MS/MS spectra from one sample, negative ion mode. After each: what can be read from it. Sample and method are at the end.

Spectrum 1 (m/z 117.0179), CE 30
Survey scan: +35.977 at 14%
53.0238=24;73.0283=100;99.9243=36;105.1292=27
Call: Ion C4H5O4-, likely [M-H]- of C4H6O4; structure open. Confidence 0.90. tR 674 s.
Ranked candidates for C4H6O4 [M-H]-: Methylmalonic acid, CC(C(=O)O)C(=O)O: 0.09; Succinic acid, O=C(O)CCC(=O)O: 0.03; something else: 0.88
Peaks: 73.0283: C3H5O2- (CO2 lost)

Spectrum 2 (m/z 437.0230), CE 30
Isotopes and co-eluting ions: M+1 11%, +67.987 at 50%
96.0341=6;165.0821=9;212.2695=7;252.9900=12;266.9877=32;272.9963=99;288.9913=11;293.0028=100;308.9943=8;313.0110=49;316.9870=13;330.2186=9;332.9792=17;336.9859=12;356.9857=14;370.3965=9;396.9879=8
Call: No annotation. tR 773 s.

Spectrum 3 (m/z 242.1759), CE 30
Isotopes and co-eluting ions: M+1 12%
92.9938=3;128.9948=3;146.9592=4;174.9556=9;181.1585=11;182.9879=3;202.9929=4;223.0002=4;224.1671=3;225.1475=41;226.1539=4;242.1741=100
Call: Ion C13H24NO3-, likely [M-H]- of C13H25NO3; structure open. Class: Fatty Acyls. Confidence 0.97. tR 833 s.
Ranked candidates for C13H25NO3 [M-H]-: 13-amino-13-oxotridecanoic acid, NC(=O)CCCCCCCCCCCC(=O)O (in silico): 0.18; something else: 0.82
Peaks: 242.1741: C13H24NO3- (precursor); 225.1475: C13H21O3- (NH3 lost); 181.1585: C12H21O- (CH3NO2 lost)

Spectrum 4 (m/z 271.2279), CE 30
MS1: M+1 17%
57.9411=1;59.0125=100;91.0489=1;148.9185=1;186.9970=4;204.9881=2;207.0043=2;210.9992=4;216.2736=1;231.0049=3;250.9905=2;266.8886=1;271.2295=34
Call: The ion is C16H31O3-. Class: Fatty Acyls. Confidence 0.98. tR 1040 s.
Peaks: 59.0125: C2H3O2-

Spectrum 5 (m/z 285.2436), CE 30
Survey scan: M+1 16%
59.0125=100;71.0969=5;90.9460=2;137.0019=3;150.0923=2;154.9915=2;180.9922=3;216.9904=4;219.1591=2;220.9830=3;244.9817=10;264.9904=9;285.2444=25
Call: The ion is C17H33O3-. Confidence 0.90. tR 1067 s.
Peaks: 285.2444: C17H33O3- (precursor); 59.0125: C2H3O2-

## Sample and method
Source: Homo sapiens
Instrument: Agilent 6545 QTOF
Strain: MDA-MB-231
Material: breast cancer cells
Extract: 80% methanol
Genotype: KDM2B knockdown (shKDM2B)
This injection: chromatography: Reversed phase; Agilent InfityLab Poroshell 120 SB-C18 (100 x 2.1mm, 2.7um)
Title: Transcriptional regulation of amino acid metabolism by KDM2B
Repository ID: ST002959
